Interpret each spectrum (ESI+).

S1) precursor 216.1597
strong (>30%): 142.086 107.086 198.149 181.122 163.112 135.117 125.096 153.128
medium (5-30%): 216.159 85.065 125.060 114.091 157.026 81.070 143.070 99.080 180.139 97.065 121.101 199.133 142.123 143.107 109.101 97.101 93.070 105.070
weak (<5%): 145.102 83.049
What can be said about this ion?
Ion formula C11H22NO3+; adduct and structure open. Confidence 0.99. tR 2.0 min.
Fragment ions: 81.070 C6H9+ (C5H13NO3 lost); 83.049 C5H7O+ (C6H15NO2 lost); 85.065 C5H9O+ (C6H13NO2 lost); 93.070 C7H9+ (C4H13NO3 lost); 97.065 C6H9O+ (C5H13NO2 lost); 97.101 C7H13+ (C4H9NO3 lost); 99.080 C6H11O+ (C5H11NO2 lost); 105.070 C8H9+ (C3H13NO3 lost); 107.086 C8H11+ (C3H11NO3 lost); 109.101 C8H13+ (C3H9NO3 lost); 114.091 C6H12NO+ (C5H10O2 lost); 121.101 C9H13+ (C2H9NO3 lost); 125.096 C8H13O+ (C3H9NO2 lost); 135.117 C10H15+ (CH7NO3 lost); 142.086 C7H12NO2+ (C4H10O lost); 142.123 C8H16NO+ (C3H6O2 lost); 143.070 C7H11O3+ (C4H11N lost); 143.107 C8H15O2+ (C3H7NO lost); 145.102 C11H13+ (H9NO3 lost); 153.128 C10H17O+ (CH5NO2 lost); 163.112 C11H15O+ (2 H2O + NH3 lost); 180.139 C11H18NO+ (2 H2O lost); 181.122 C11H17O2+ (H2O + NH3 lost); 198.149 C11H20NO2+ (H2O lost); 199.133 C11H19O3+ (NH3 lost); 216.159 C11H22NO3+ precursor

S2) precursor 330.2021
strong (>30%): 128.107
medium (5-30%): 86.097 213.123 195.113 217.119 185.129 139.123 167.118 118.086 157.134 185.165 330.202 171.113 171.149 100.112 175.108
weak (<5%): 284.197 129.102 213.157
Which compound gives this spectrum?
C15H28N3O5+; most likely C15H27N3O5 as [M+H]+. No structure assigned. Confidence 0.98. tR 2.1 min.
Fragment ions: 86.097 C5H12N+; 100.112 C6H14N+; 118.086 C5H12NO2+; 128.107 C7H14NO+; 129.102 C6H13N2O+; 139.123 C8H15N2+ (C7H13NO5 lost); 157.134 C8H17N2O+ (C7H11NO4 lost); 167.118 C9H15N2O+ (C6H13NO4 lost); 171.113 C8H15N2O2+ (C7H13NO3 lost); 171.149 C9H19N2O+ (C6H9NO4 lost); 175.108 C7H15N2O3+ (C8H13NO2 lost); 185.129 C9H17N2O2+ (C6H11NO3 lost); 185.165 C10H21N2O+ (C5H7NO4 lost); 195.113 C10H15N2O2+ (C5H13NO3 lost); 213.123 C10H17N2O3+ (C5H11NO2 lost); 217.119 C9H17N2O4+ (C6H11NO lost); 284.197 C14H26N3O3+ (CH2O2 lost); 330.202 C15H28N3O5+ precursor

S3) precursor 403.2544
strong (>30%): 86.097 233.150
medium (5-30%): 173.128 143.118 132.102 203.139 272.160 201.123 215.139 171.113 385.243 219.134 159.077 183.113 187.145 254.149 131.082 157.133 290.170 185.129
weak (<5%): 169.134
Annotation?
C18H35N4O6+; most likely C18H34N4O6 as [M+H]+. No structure assigned. Class: Polypeptides. Confidence 0.95. tR 2.1 min.
Fragment ions: 86.097 C5H12N+; 131.082 C5H11N2O2+; 132.102 C6H14NO2+; 143.118 C7H15N2O+; 157.133 C8H17N2O+; 159.077 C6H11N2O3+; 171.113 C8H15N2O2+; 173.128 C8H17N2O2+; 183.113 C9H15N2O2+; 185.129 C9H17N2O2+; 187.145 C9H19N2O2+; 201.123 C9H17N2O3+; 203.139 C9H19N2O3+; 215.139 C10H19N2O3+ (C8H16N2O3 lost); 219.134 C9H19N2O4+ (C9H16N2O2 lost); 233.150 C10H21N2O4+ (C8H14N2O2 lost); 254.149 C12H20N3O3+ (C6H15NO3 lost); 272.160 C12H22N3O4+ (C6H13NO2 lost); 385.243 C18H33N4O5+ (H2O lost)

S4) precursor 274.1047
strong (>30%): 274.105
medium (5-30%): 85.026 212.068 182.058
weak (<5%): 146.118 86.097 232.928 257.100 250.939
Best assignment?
C13H17NNaO4+; most likely C13H17NO4 as [M+Na]+. No structure assigned. Confidence 0.98. tR 2.1 min.
Fragment ions: 85.026 C2H6NaO2+ (C11H11NO2 lost); 86.097 C5H12N+ (C8H5NaO4 lost); 182.058 C10H9NNaO+ (C3H8O3 lost); 212.068 C11H11NNaO2+ (C2H6O2 lost); 274.105 C13H17NNaO4+ precursor

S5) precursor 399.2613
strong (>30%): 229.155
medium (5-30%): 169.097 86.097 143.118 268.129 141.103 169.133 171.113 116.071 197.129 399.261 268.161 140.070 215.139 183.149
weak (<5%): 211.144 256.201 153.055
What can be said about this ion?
C19H35N4O5+; most likely C19H34N4O5 as [M+H]+. No structure assigned. Confidence 0.92. tR 2.1 min.
Fragment ions: 86.097 C5H12N+; 116.071 C5H10NO2+; 140.070 C7H10NO2+; 141.103 C7H13N2O+; 143.118 C7H15N2O+; 169.097 C8H13N2O2+; 169.133 C9H17N2O+; 171.113 C8H15N2O2+; 183.149 C10H19N2O+; 197.129 C10H17N2O2+; 211.144 C11H19N2O2+ (C8H16N2O3 lost); 215.139 C10H19N2O3+ (C9H16N2O2 lost); 229.155 C11H21N2O3+ (C8H14N2O2 lost); 256.201 C13H26N3O2+ (C6H9NO3 lost); 268.129 C12H18N3O4+ (C7H17NO lost); 399.261 C19H35N4O5+ precursor

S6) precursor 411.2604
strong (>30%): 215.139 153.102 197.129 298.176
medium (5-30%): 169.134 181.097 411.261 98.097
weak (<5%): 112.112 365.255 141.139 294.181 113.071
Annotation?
C20H35N4O5+; most likely C20H34N4O5 as [M+H]+. No structure assigned. Confidence 0.96. tR 2.1 min.
Fragment ions: 98.097 C6H12N+; 112.112 C7H14N+; 141.139 C8H17N2+; 153.102 C8H13N2O+; 169.134 C9H17N2O+; 181.097 C9H13N2O2+; 197.129 C10H17N2O2+; 215.139 C10H19N2O3+ (C10H16N2O2 lost); 298.176 C14H24N3O4+ (C6H11NO lost); 365.255 C19H33N4O3+ (CH2O2 lost); 411.261 C20H35N4O5+ precursor

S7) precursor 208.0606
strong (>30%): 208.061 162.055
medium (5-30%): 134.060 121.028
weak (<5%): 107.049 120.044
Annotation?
Ion formula C10H10NO4+; adduct and structure open. Confidence 1.00. tR 2.1 min.
Fragment ions: 107.049 C7H7O+ (C3H3NO3 lost); 121.028 C7H5O2+ (C3H5NO2 lost); 134.060 C8H8NO+ (C2H2O3 lost); 162.055 C9H8NO2+ (CH2O2 lost); 208.061 C10H10NO4+ precursor

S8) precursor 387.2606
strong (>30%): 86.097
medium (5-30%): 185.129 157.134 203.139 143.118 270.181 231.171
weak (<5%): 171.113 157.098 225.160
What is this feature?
C18H35N4O5+; most likely C18H34N4O5 as [M+H]+. No structure assigned. Class: Polypeptides. Confidence 0.93. tR 2.1 min.
Possible structures for C18H34N4O5 [M+H]+ (probability): CCC(C)C(N)C(=O)NC(C)C(=O)NC(C)C(=O)NC(C(=O)O)C(C)CC: 0.05; CC(C)CC(N)C(=O)NC(C)C(=O)NC(C)C(=O)NC(CC(C)C)C(=O)O (in silico): 0.04; CC(C)CC(NC(=O)C(C)NC(=O)C(CC(C)C)NC(=O)C(C)N)C(=O)O: 0.04; other: 0.87
Fragment ions: 86.097 C5H12N+; 143.118 C7H15N2O+; 157.098 C7H13N2O2+; 157.134 C8H17N2O+; 171.113 C8H15N2O2+; 185.129 C9H17N2O2+; 203.139 C9H19N2O3+ (C9H16N2O2 lost); 231.171 C11H23N2O3+ (C7H12N2O2 lost); 270.181 C13H24N3O3+ (C5H11NO2 lost)

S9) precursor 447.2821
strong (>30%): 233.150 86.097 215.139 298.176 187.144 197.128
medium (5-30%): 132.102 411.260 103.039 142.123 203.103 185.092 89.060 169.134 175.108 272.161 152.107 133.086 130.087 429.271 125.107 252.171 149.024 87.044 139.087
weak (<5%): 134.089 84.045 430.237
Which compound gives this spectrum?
C20H39N4O7+; most likely C20H38N4O7 as [M+H]+. No structure assigned. Confidence 0.99. tR 2.1 min.
Fragment ions: 86.097 C5H12N+; 87.044 C4H7O2+; 89.060 C4H9O2+; 103.039 C4H7O3+; 125.107 C7H13N2+; 130.087 C6H12NO2+; 132.102 C6H14NO2+; 133.086 C6H13O3+; 139.087 C7H11N2O+; 142.123 C8H16NO+; 149.024 C8H5O3+; 152.107 C9H14NO+; 169.134 C9H17N2O+; 175.108 C7H15N2O3+; 185.092 C8H13N2O3+; 187.144 C9H19N2O2+; 197.128 C10H17N2O2+; 203.103 C8H15N2O4+; 215.139 C10H19N2O3+; 233.150 C10H21N2O4+; 252.171 C13H22N3O2+ (C7H17NO5 lost); 272.161 C12H22N3O4+ (C8H17NO3 lost); 298.176 C14H24N3O4+ (C6H15NO3 lost); 411.260 C20H35N4O5+ (2 H2O lost); 429.271 C20H37N4O6+ (H2O lost)

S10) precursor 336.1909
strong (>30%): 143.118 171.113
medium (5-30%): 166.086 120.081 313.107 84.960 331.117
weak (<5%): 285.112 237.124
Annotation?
C17H26N3O4+; most likely C17H25N3O4 as [M+H]+. No structure assigned. Confidence 0.97. tR 2.1 min.
Possible structures for C17H25N3O4 [M+H]+ (probability): Gly-Leu-Phe, CC(C)CC(NC(=O)CN)C(=O)NC(Cc1ccccc1)C(=O)O: 0.20; Leu-Gly-Phe, CC(C)CC(N)C(=O)NCC(=O)NC(Cc1ccccc1)C(=O)O: 0.05; Val-Ala-Phe, CC(NC(=O)C(N)C(C)C)C(=O)NC(Cc1ccccc1)C(=O)O: 0.04; other: 0.71
Fragment ions: 120.081 C8H10N+; 143.118 C7H15N2O+ (C10H11NO3 lost); 166.086 C9H12NO2+ (C8H14N2O2 lost); 171.113 C8H15N2O2+ (C9H11NO2 lost)

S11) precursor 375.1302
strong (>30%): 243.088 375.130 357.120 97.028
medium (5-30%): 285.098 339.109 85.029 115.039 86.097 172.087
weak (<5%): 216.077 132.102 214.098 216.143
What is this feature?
C17H19N4O6+; most likely C17H18N4O6 as [M+H]+. No structure assigned. Confidence 0.98. tR 2.2 min.
Possible structures for C17H18N4O6 [M+H]+ (probability): Cc1cc2nc3c(=O)[nH]c(=O)nc-3n(CC(O)C(O)C(=O)CO)c2cc1C: 0.30; Cc1cc2nc3c(=O)[nH]c(=O)nc-3n(CC3OC(O)C(O)C3O)c2cc1C: 0.12; other: 0.58
Fragment ions: 85.029 C4H5O2+; 86.097 C5H12N+; 97.028 C5H5O2+; 115.039 C5H7O3+; 172.087 C10H10N3+; 216.077 C11H10N3O2+ (C6H9NO4 lost); 243.088 C12H11N4O2+ (C5H8O4 lost); 285.098 C14H13N4O3+ (C3H6O3 lost); 339.109 C17H15N4O4+ (2 H2O lost); 357.120 C17H17N4O5+ (H2O lost); 375.130 C17H19N4O6+ precursor

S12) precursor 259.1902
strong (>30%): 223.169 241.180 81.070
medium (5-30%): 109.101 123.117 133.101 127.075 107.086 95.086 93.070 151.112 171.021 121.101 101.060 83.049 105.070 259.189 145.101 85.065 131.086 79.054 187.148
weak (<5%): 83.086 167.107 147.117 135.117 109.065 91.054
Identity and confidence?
C14H27O4+; most likely C14H26O4 as [M+H]+. No structure assigned. Confidence 0.85. tR 2.2 min.
Possible structures for C14H26O4 [M+H]+ (probability): Tetradecanedioic acid, O=C(O)CCCCCCCCCCCCC(=O)O: 0.13; other: 0.87
Fragment ions: 79.054 C6H7+ (C8H20O4 lost); 81.070 C6H9+ (C8H18O4 lost); 83.049 C5H7O+ (C9H20O3 lost); 83.086 C6H11+ (C8H16O4 lost); 85.065 C5H9O+ (C9H18O3 lost); 93.070 C7H9+ (C7H18O4 lost); 95.086 C7H11+ (C7H16O4 lost); 101.060 C5H9O2+ (C9H18O2 lost); 105.070 C8H9+ (C6H18O4 lost); 107.086 C8H11+ (C6H16O4 lost); 109.065 C7H9O+ (C7H18O3 lost); 109.101 C8H13+ (C6H14O4 lost); 121.101 C9H13+ (C5H14O4 lost); 123.117 C9H15+ (C5H12O4 lost); 127.075 C7H11O2+ (C7H16O2 lost); 131.086 C10H11+ (C4H16O4 lost); 133.101 C10H13+ (C4H14O4 lost); 135.117 C10H15+ (C4H12O4 lost); 145.101 C11H13+ (C3H14O4 lost); 147.117 C11H15+ (C3H12O4 lost); 187.148 C14H19+ (H8O4 lost); 223.169 C14H23O2+ (2 H2O lost); 241.180 C14H25O3+ (H2O lost); 259.189 C14H27O4+ precursor

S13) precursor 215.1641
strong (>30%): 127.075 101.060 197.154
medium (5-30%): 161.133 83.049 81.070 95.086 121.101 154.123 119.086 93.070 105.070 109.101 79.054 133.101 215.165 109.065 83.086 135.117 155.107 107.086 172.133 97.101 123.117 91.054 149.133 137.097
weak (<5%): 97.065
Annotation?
Ion formula C12H23O3+; adduct and structure open. Confidence 0.98. tR 2.2 min.
Fragment ions: 79.054 C6H7+ (C6H16O3 lost); 81.070 C6H9+ (C6H14O3 lost); 83.049 C5H7O+ (C7H16O2 lost); 83.086 C6H11+ (C6H12O3 lost); 91.054 C7H7+ (C5H16O3 lost); 93.070 C7H9+ (C5H14O3 lost); 95.086 C7H11+ (C5H12O3 lost); 97.065 C6H9O+ (C6H14O2 lost); 97.101 C7H13+ (C5H10O3 lost); 101.060 C5H9O2+ (C7H14O lost); 105.070 C8H9+ (C4H14O3 lost); 107.086 C8H11+ (C4H12O3 lost); 109.065 C7H9O+ (C5H14O2 lost); 109.101 C8H13+ (C4H10O3 lost); 119.086 C9H11+ (C3H12O3 lost); 121.101 C9H13+ (C3H10O3 lost); 123.117 C9H15+ (C3H8O3 lost); 127.075 C7H11O2+ (C5H12O lost); 133.101 C10H13+ (C2H10O3 lost); 135.117 C10H15+ (C2H8O3 lost); 137.097 C9H13O+ (C3H10O2 lost); 149.133 C11H17+ (CH6O3 lost); 155.107 C9H15O2+ (C3H8O lost); 161.133 C12H17+ (3 H2O lost); 197.154 C12H21O2+ (H2O lost); 215.165 C12H23O3+ precursor

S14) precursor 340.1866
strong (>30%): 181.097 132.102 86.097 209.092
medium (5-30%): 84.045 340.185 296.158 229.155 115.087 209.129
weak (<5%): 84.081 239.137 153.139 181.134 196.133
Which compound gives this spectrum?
C16H26N3O5+; most likely C16H25N3O5 as [M+H]+. No structure assigned. Confidence 0.73. tR 2.2 min.
Possible structures for C16H25N3O5 [M+H]+ (probability): CC(C)CC(NC(=O)C1CCCN1C(=O)C1CCC(=O)N1)C(=O)O (in silico): 0.08; CCC(C)C(NC(=O)C1CCCN1C(=O)C1CCC(=O)N1)C(=O)O (in silico): 0.06; other: 0.86
Fragment ions: 84.045 C4H6NO+; 84.081 C5H10N+; 86.097 C5H12N+; 115.087 C5H11N2O+; 132.102 C6H14NO2+; 153.139 C9H17N2+ (C7H9NO5 lost); 181.097 C9H13N2O2+ (C7H13NO3 lost); 209.092 C10H13N2O3+ (C6H13NO2 lost); 209.129 C11H17N2O2+ (C5H9NO3 lost); 229.155 C11H21N2O3+ (C5H5NO2 lost); 340.185 C16H26N3O5+ precursor

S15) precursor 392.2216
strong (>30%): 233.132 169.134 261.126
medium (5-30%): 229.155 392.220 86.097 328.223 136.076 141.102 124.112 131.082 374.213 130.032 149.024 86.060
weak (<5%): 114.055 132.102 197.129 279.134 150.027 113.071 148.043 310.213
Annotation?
C17H34N3O5S+; most likely C17H33N3O5S as [M+H]+. No structure assigned. Confidence 0.97. tR 2.2 min.
Fragment ions: 86.060 C4H8NO+; 86.097 C5H12N+; 114.055 C5H8NO2+; 124.112 C8H14N+; 130.032 C5H8NOS+; 131.082 C5H11N2O2+; 132.102 C6H14NO2+; 136.076 C8H10NO+; 141.102 C7H13N2O+; 149.024 C8H5O3+; 169.134 C9H17N2O+; 229.155 C11H21N2O3+ (C6H13NO2S lost); 233.132 C10H21N2O2S+ (C7H13NO3 lost); 261.126 C11H21N2O3S+ (C6H13NO2 lost); 328.223 C16H30N3O4+ (CH4OS lost); 374.213 C17H32N3O4S+ (H2O lost); 392.220 C17H34N3O5S+ precursor

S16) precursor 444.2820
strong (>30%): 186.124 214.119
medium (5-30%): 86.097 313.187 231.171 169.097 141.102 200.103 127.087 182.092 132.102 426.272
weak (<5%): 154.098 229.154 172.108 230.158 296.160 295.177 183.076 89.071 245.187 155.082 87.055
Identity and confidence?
C20H38N5O6+; most likely C20H37N5O6 as [M+H]+. No structure assigned. Confidence 0.95. tR 2.2 min.
Fragment ions: 86.097 C5H12N+; 127.087 C6H11N2O+; 132.102 C6H14NO2+; 141.102 C7H13N2O+; 154.098 C7H12N3O+; 169.097 C8H13N2O2+; 172.108 C7H14N3O2+; 182.092 C8H12N3O2+; 183.076 C8H11N2O3+; 186.124 C8H16N3O2+; 200.103 C8H14N3O3+; 214.119 C9H16N3O3+; 229.154 C11H21N2O3+; 231.171 C11H23N2O3+; 295.177 C14H23N4O3+ (C6H15NO3 lost); 296.160 C14H22N3O4+ (C6H16N2O2 lost); 313.187 C14H25N4O4+ (C6H13NO2 lost); 426.272 C20H36N5O5+ (H2O lost)

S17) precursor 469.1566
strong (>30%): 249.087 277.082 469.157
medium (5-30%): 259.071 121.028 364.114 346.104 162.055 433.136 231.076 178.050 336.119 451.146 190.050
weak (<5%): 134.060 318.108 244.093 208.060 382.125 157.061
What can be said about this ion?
C19H25N4O10+; most likely C19H24N4O10 as [M+H]+. No structure assigned. Confidence 1.00. tR 2.3 min.
Fragment ions: 121.028 C7H5O2+; 134.060 C8H8NO+; 162.055 C9H8NO2+; 178.050 C9H8NO3+; 190.050 C10H8NO3+; 231.076 C12H11N2O3+; 249.087 C12H13N2O4+; 259.071 C13H11N2O4+; 277.082 C13H13N2O5+ (C6H12N2O5 lost); 318.108 C15H16N3O5+ (C4H9NO5 lost); 336.119 C15H18N3O6+ (C4H7NO4 lost); 346.104 C16H16N3O6+ (C3H9NO4 lost); 364.114 C16H18N3O7+ (C3H7NO3 lost); 433.136 C19H21N4O8+ (2 H2O lost); 451.146 C19H23N4O9+ (H2O lost); 469.157 C19H25N4O10+ precursor

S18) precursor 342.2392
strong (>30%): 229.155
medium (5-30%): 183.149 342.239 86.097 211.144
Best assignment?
Neutral formula C17H31N3O4 ([M+H]+); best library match diprotin A, SMILES CCC(C)C(N)C(=O)N1CCCC1C(=O)NC(C(=O)O)C(C)CC. A positional isomer or stereoisomer could give the same spectrum. tR 2.3 min.
Fragment ions: 86.097 C5H12N+; 183.149 C10H19N2O+ (C7H13NO3 lost); 211.144 C11H19N2O2+ (C6H13NO2 lost); 229.155 C11H21N2O3+ (C6H11NO lost); 342.239 C17H32N3O4+ precursor

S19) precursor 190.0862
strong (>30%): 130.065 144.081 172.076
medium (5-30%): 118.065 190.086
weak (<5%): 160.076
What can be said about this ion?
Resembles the [M+H]+ spectrum of Indolelactic acid (O=C(O)C(O)Cc1c[nH]c2ccccc12, m/z 206.0812); the precursor differs by -O. Formula C11H11NO2, [M+H]+. The formula is firmer than the structure. tR 2.3 min.
Fragment ions: 118.065 C8H8N+ (C3H4O2 lost); 130.065 C9H8N+ (C2H4O2 lost); 144.081 C10H10N+ (CH2O2 lost); 160.076 C10H10NO+ (CH2O lost); 172.076 C11H10NO+ (H2O lost); 190.086 C11H12NO2+ precursor

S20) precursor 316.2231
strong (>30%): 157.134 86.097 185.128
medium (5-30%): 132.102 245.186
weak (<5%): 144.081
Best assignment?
C15H30N3O4+; most likely C15H29N3O4 as [M+H]+. No structure assigned. Confidence 0.99. tR 2.3 min.
Possible structures for C15H29N3O4 [M+H]+ (probability): Ala-Ile-Ile, CCC(C)C(NC(=O)C(NC(=O)C(C)N)C(C)CC)C(=O)O: 0.08; Ala-Ile-Leu, CCC(C)C(NC(=O)C(C)N)C(=O)NC(CC(C)C)C(=O)O: 0.06; Ala-Leu-Ile, CCC(C)C(NC(=O)C(CC(C)C)NC(=O)C(C)N)C(=O)O: 0.05; Ala-Leu-Leu, CC(C)CC(NC(=O)C(CC(C)C)NC(=O)C(C)N)C(=O)O: 0.03; other: 0.78
Fragment ions: 86.097 C5H12N+; 132.102 C6H14NO2+ (C9H16N2O2 lost); 144.081 C10H10N+ (C5H20N2O4 lost); 157.134 C8H17N2O+ (C7H13NO3 lost); 185.128 C9H17N2O2+ (C6H13NO2 lost); 245.186 C12H25N2O3+ (C3H5NO lost)

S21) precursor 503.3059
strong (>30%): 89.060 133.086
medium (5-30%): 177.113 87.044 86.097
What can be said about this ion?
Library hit: undecaethylene glycol; C22H46O12; [M+H]+; OCCOCCOCCOCCOCCOCCOCCOCCOCCOCCOCCO. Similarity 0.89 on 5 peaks. tR 2.3 min.
Fragment ions: 87.044 C4H7O2+; 89.060 C4H9O2+; 133.086 C6H13O3+; 177.113 C8H17O4+

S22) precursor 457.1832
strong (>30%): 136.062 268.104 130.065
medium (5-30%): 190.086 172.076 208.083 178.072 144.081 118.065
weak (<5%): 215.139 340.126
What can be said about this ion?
C21H25N6O6+; most likely C21H24N6O6 as [M+H]+. No structure assigned. Confidence 0.96. tR 2.3 min.
Possible structures for C21H24N6O6 [M+H]+ (probability): OCC(O)C(Nc1ncnc2c1ncn2C1OC(CO)C(O)C1O)c1c[nH]c2ccccc12 (in silico): 0.13; other: 0.87
Fragment ions: 118.065 C8H8N+; 130.065 C9H8N+; 136.062 C5H6N5+; 144.081 C10H10N+; 172.076 C11H10NO+; 178.072 C7H8N5O+; 190.086 C11H12NO2+; 208.083 C8H10N5O2+; 268.104 C10H14N5O4+ (C11H11NO2 lost)

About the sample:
Organism: Amycolatopsis
Instrument: Q-Exactive
Study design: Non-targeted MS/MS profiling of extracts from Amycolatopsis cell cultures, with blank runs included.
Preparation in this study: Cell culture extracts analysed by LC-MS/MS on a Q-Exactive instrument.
Method: Q-Exactive LC-MS/MS
Material: cell culture extract
Project: Amycolatopsis Extracts
